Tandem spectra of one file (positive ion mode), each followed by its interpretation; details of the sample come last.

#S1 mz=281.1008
ms2 = {81.0335: (1000, "C5H5O+"), 263.0906: (963, "C14H15O5+ (loss of H2O)"), 221.0804: (647, "C12H13O4+ (loss of C2H4O2)"), 281.1042: (485, "C14H17O6+ precursor"), 204.0779: (260, "C12H12O3+•"), 235.0957: (244, "C13H15O4+ (loss of CH2O2)"), 220.0725: (212, "C12H12O4+•"), 191.0699: (188, "C11H11O3+ (loss of C3H6O3)"), 264.0943: 185, 209.0806: (182, "C11H13O4+ (loss of C3H4O2)"), 234.0885: (164, "C13H14O4+•"), 219.0652: (161, "C12H11O4+ (loss of C2H6O2)"), 192.0781: (153, "C11H12O3+•"), 55.0182: (140, "C3H3O+"), 84.0808: 136, 185.0810: (136, "C9H13O4+ (loss of C5H4O2)"), 223.0956: (132, "C12H15O4+ (loss of C2H2O2)"), 222.0840: 128, 181.0857: (110, "C10H13O3+"), 205.0497: (100, "C11H9O4+ (loss of C3H8O2)"), 251.0907: (96, "C13H15O5+ (loss of CH2O)"), 206.0573: 95, 195.1015: (92, "C11H15O3+ (loss of C3H2O3)"), 70.0653: 87, 178.0626: 87, 85.0284: (85, "C4H5O2+"), 203.0701: (83, "C12H11O3+ (loss of C2H6O3)"), 197.0807: (83, "C10H13O4+ (loss of C4H4O2)")}
Call: Level 4: C14H17O6+. It comes off at 1.6 min.

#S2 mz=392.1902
ms2 = {213.1120: (1000, "C11H17O4+"), 167.0702: (698, "C9H11O3+"), 163.0752: (388, "C10H11O2+"), 195.1016: (342, "C11H15O3+"), 149.0233: (228, "C8H5O3+"), 214.1153: 148, 107.0490: (111, "C7H7O+"), 137.0598: (82, "C8H9O2+"), 135.0805: (81, "C9H11O+"), 86.0964: 75, 168.0737: 69, 196.1053: 55, 70.0653: 51, 84.0807: 47, 164.0789: 42, 85.0285: (41, "C4H5O2+")}
Call: Ion formula C17H30NO9+; adduct and structure open. Class: Organooxygen compounds. Confidence 1.00. It comes off at 1.7 min.

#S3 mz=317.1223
ms2 = {194.0574: (1000, "C10H10O4+•"), 209.0807: (704, "C11H13O4+"), 197.0808: (624, "C10H13O4+"), 263.0906: (374, "C14H15O5+ (loss of 3 H2O)"), 167.0701: (272, "C9H11O3+"), 182.0573: (267, "C9H10O4+•"), 185.0807: (238, "C9H13O4+"), 281.1010: (190, "C14H17O6+ (loss of 2 H2O)"), 81.0335: (189, "C5H5O+"), 178.0623: (183, "C10H10O3+•"), 195.0618: 169, 251.0907: (164, "C13H15O5+ (loss of CH6O3)"), 235.0959: (154, "C13H15O4+ (loss of CH6O4)"), 227.0910: (148, "C11H15O5+ (loss of C3H6O3)"), 170.0572: (132, "C8H10O4+•"), 221.0804: (115, "C12H13O4+ (loss of C2H8O4)"), 210.0841: 108, 181.0858: (104, "C10H13O3+"), 153.0545: (96, "C8H9O3+"), 192.0780: 87, 61.0287: (83, "C2H5O2+"), 198.0842: 78, 97.0283: (78, "C5H5O2+"), 223.0962: (76, "C12H15O4+ (loss of C2H6O4)"), 69.0337: (76, "C4H5O+"), 219.1011: (74, "C13H15O3+ (loss of CH6O5)"), 264.0939: 72, 91.0389: (71, "C3H7O3+")}
Call: Likely formula C14H20O8 ([M+H]+, ion C14H21O8+). Confidence 0.97. It comes off at 1.7 min.

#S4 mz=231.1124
ms2 = {158.0963: (1000, "C11H12N+ (loss of C2H3NO2)"), 188.0706: (310, "C11H10NO2+ (loss of C2H5N)"), 214.0861: (297, "C13H12NO2+ (loss of NH3)"), 231.1126: (182, "C13H15N2O2+ precursor"), 168.0806: (177, "C12H10N+ (loss of CH5NO2)"), 130.0652: (160, "C9H8N+ indolylmethyl (quinolinium)"), 159.1000: 151, 146.0600: (113, "C9H8NO+ (loss of C4H7NO)"), 154.0650: (69, "C11H8N+ (loss of C2H7NO2)"), 74.0238: (62, "C2H4NO2+"), 144.0808: (62, "C10H10N+ (loss of C3H5NO2)"), 215.0894: 51}
Call: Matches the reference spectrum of Tetrahydroharman-3-carboxylic acid. Formula C13H14N2O2, ion [M+H]+, structure CC1NC(C(=O)O)Cc2c1[nH]c1ccccc21. Compound class: Harmala alkaloids. It comes off at 1.7 min.

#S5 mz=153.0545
ms2 = {125.0597: (1000, "C7H9O2+ (loss of CO)"), 139.0390: (639, "C7H7O3+ (loss of CH2)"), 113.9636: 551, 95.0490: (462, "C6H7O+ (loss of C2H2O2)"), 153.0545: (425, "C8H9O3+ precursor"), 110.0362: (319, "C6H6O2+•"), 131.9743: 270, 72.9373: 259, 111.0443: (228, "C6H7O2+ (loss of C2H2O)"), 107.0854: 128, 90.9475: 107, 81.0699: (101, "C6H9+ (loss of C2O3)"), 93.0697: 98, 124.0839: 96, 126.0632: 91, 109.0646: (65, "C7H9O+ (loss of CO2)"), 95.0127: (60, "C5H3O2+ (loss of C3H6O)"), 79.0542: (58, "C6H7+ (loss of C2H2O3)"), 97.0282: (56, "C5H5O2+ (loss of C3H4O)"), 111.0805: 54, 111.9683: 49, 137.0599: 48, 135.0803: 48, 131.0359: 44, 71.0493: (43, "C4H7O+ (loss of C4H2O2)"), 109.9587: 43, 67.0550: (41, "C5H7+ (loss of C3H2O3)")}
Call: Ion formula C8H9O3+; adduct and structure open. May be an in-source fragment. Confidence 1.00. It comes off at 1.7 min.

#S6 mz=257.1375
ms2 = {137.0597: (1000, "C8H9O2+"), 133.0648: (656, "C9H9O+"), 165.0908: (348, "C10H13O2+ (loss of C3H8O3)"), 105.0698: (151, "C8H9+"), 138.0630: 107, 134.0681: 81, 57.0339: (72, "C3H5O+"), 183.1014: (65, "C10H15O3+ (loss of C3H6O2)"), 163.0751: (61, "C10H11O2+ (loss of C3H10O3)"), 175.0754: (44, "C11H11O2+ (loss of C2H10O3)"), 166.0943: 42}
Call: Likely formula C13H20O5 ([M+H]+, ion C13H21O5+). Confidence 0.97. It comes off at 1.7 min.
Chance of each structure for C13H20O5 [M+H]+: 2-[4-(3-Hydroxypropyl)-2-methoxyphenoxy]-1,3-propanediol, COc1cc(CCCO)ccc1OC(CO)CO (0.18) | something else (0.82)

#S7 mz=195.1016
ms2 = {107.0490: (1000, "C7H7O+ (loss of C4H8O2)"), 195.1017: (815, "C11H15O3+ precursor"), 163.0751: (624, "C10H11O2+ (loss of CH4O)"), 167.0701: (580, "C9H11O3+ (loss of C2H4)"), 135.0804: (434, "C9H11O+ (loss of C2H4O2)"), 179.0699: (128, "C10H11O3+ (loss of CH4)"), 151.0390: (122, "C8H7O3+ (loss of C3H8)"), 113.9636: 115, 180.0780: 93, 109.9586: 91, 105.0698: (84, "C8H9+ (loss of C3H6O3)"), 164.0791: 84, 154.0623: 80, 168.0735: 79, 108.0523: 74, 95.0491: (71, "C6H7O+"), 107.0854: (64, "C8H11+ (loss of C3H4O3)"), 79.0543: (61, "C6H7+"), 125.0596: (60, "C7H9O2+ (loss of C4H6O)"), 137.0595: (56, "C8H9O2+ (loss of C3H6O)"), 103.0542: (56, "C8H7+ (loss of C3H8O3)"), 135.0444: (56, "C8H7O2+ (loss of C3H8O)"), 56.9652: 55, 109.0647: (55, "C7H9O+ (loss of C4H6O2)"), 131.9740: 51, 91.0541: (49, "C7H7+"), 149.9614: 49, 172.9526: 47}
Call: Ion formula C11H15O3+; adduct and structure open. Confidence 1.00. It comes off at 1.8 min.
Chance of each structure for C11H14O3 [M+H]+: 2,6-Dimethoxy-4-(1-propenyl)phenol, CC=Cc1cc(OC)c(O)c(OC)c1 (0.15) | something else (0.85)

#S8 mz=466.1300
ms2 = {181.0494: (1000, "C9H9O4+"), 124.0394: (334, "C6H6NO2+"), 106.0286: (201, "C6H4NO+"), 84.0808: (175, "C5H10N+"), 70.0653: (173, "C4H8N+"), 268.0806: (171, "C12H14NO6+"), 86.0964: (126, "C5H12N+"), 182.0530: 110, 250.0705: (108, "C12H12NO5+"), 116.0706: (96, "C5H10NO2+"), 109.0285: (80, "C6H5O2+"), 81.0335: (80, "C5H5O+"), 127.0392: (73, "C6H7O3+"), 130.0877: 62, 72.0815: (54, "C4H10N+"), 85.0291: (47, "C4H5O2+"), 163.0771: 45, 69.0343: (44, "C4H5O+"), 140.0486: (41, "C10H6N+")}
Call: Likely formula C21H23NO11 ([M+H]+, ion C21H24NO11+). Class: Tannins. Confidence 0.95. It comes off at 1.8 min.

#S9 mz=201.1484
ms2 = {97.0283: (1000, "C5H5O2+"), 99.0803: (580, "C6H11O+"), 97.0647: (570, "C6H9O+"), 71.0493: (404, "C4H7O+"), 95.0854: (365, "C7H11+"), 183.1378: (307, "C11H19O2+ (loss of H2O)"), 119.0855: (287, "C9H11+ (loss of C2H10O3)"), 137.0962: (278, "C9H13O+ (loss of C2H8O2)"), 73.0649: (259, "C4H9O+"), 93.0698: (233, "C7H9+"), 125.0836: 215, 95.0490: (205, "C6H7O+"), 128.9510: 145, 126.0912: 139, 81.0699: (138, "C6H9+"), 195.1128: 137, 88.0393: 133, 87.0448: (125, "C4H7O2+"), 109.1012: (120, "C8H13+ (loss of C3H8O3)"), 67.0545: (110, "C5H7+"), 156.1381: 107, 165.0909: 107, 131.9743: 102, 146.9613: 102, 99.0439: (98, "C5H7O2+"), 137.1325: (98, "C10H17+ (loss of CH2O2 + H2O)"), 183.1021: 96, 179.0727: 96}
Call: Likely formula C11H20O3 ([M+H]+, ion C11H21O3+). Confidence 0.94. It comes off at 1.8 min.

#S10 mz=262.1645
ms2 = {209.1172: (1000, "C12H17O3+ (loss of 2 H2O + NH3)"), 245.1379: (867, "C12H21O5+ (loss of NH3)"), 167.1065: (554, "C10H15O2+ (loss of C2H9NO3)"), 81.0699: (465, "C6H9+"), 197.1172: (464, "C11H17O3+ (loss of CH7NO2)"), 227.1274: (379, "C12H19O4+ (loss of H2O + NH3)"), 191.1066: (339, "C12H15O2+ (loss of H9NO3)"), 179.1065: (318, "C11H15O2+ (loss of CH9NO3)"), 116.0705: 288, 101.0597: (273, "C5H9O2+"), 120.0808: 237, 163.1116: (233, "C11H15O+ (loss of CH9NO4)"), 129.0545: (172, "C6H9O3+"), 210.1204: 156, 246.1412: 153, 149.0960: (151, "C10H13O+"), 125.0597: (144, "C7H9O2+"), 185.0810: (135, "C9H13O4+ (loss of C3H11NO)"), 139.0753: (133, "C8H11O2+"), 181.1223: (118, "C11H17O2+ (loss of CH7NO3)"), 70.0652: 109, 84.0808: 104, 151.1115: (103, "C10H15O+"), 99.0439: (87, "C5H7O2+"), 198.1210: 84, 121.0649: (84, "C8H9O+"), 111.0804: (77, "C7H11O+"), 121.1025: 77}
Call: Ion formula C12H24NO5+; adduct and structure open. Confidence 1.00. It comes off at 1.8 min.

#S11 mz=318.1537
ms2 = {158.0446: (1000, "C6H8NO4+"), 204.0501: (861, "C7H10NO6+"), 186.0396: (637, "C7H8NO5+"), 84.0443: (288, "C4H6NO+"), 156.0653: (250, "C7H10NO3+"), 114.0549: (242, "C5H8NO2+"), 84.0807: (202, "C5H10N+"), 272.1485: (200, "C13H22NO5+ (loss of CH2O2)"), 283.1526: 183, 265.1426: 169, 68.0497: (166, "C4H6N+"), 128.0721: 140, 112.0392: (121, "C5H6NO2+"), 140.0341: (115, "C6H6NO3+"), 70.0653: (113, "C4H8N+"), 86.0964: (98, "C5H12N+"), 99.0439: (98, "C5H7O2+"), 174.0785: 92, 137.0600: (90, "C8H9O2+"), 247.1364: 89, 205.0567: 89, 99.0805: (84, "C6H11O+"), 116.0703: (73, "C5H10NO2+"), 165.0545: (73, "C9H9O3+"), 159.0481: 73, 71.0863: (69, "C5H11+"), 139.0405: 67, 110.0611: (62, "C6H8NO+")}
Call: Likely formula C14H23NO7 ([M+H]+, ion C14H24NO7+). Class: Carboxylic acids and derivatives. Confidence 0.96. It comes off at 1.9 min.

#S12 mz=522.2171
ms2 = {127.0389: (1000, "C6H7O3+"), 103.0388: (722, "C4H7O3+"), 145.0495: (610, "C6H9O4+"), 85.0284: (564, "C4H5O2+"), 181.0858: (517, "C10H13O3+"), 163.0599: (364, "C6H11O5+"), 199.0965: (340, "C10H15O4+"), 97.0283: (183, "C5H5O2+"), 289.1078: 141, 109.0284: (125, "C6H5O2+"), 99.0439: (124, "C5H7O2+"), 265.1060: (117, "C14H17O5+"), 209.0806: (111, "C11H13O4+"), 307.1186: 110, 223.0962: (94, "C12H15O4+"), 187.0598: (71, "C8H11O5+"), 182.0895: 65, 447.3470: 64, 128.0424: 59, 247.0987: 57, 261.1118: (47, "C15H17O4+"), 69.0337: (46, "C4H5O+"), 81.0335: (44, "C5H5O+"), 146.0528: 43, 200.1002: 42}
Call: Likely formula C22H32O13 ([M+NH4]+, ion C22H36NO13+). Confidence 0.99. It comes off at 1.9 min.

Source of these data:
Species: Homo sapiens
Acquired on: Q Exactive
Preparation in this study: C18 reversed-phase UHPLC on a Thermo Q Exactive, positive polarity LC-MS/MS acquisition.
Method: C18 RP-UHPLC, positive mode, Q Exactive
Material: feces
Study: ONR HumanStudy
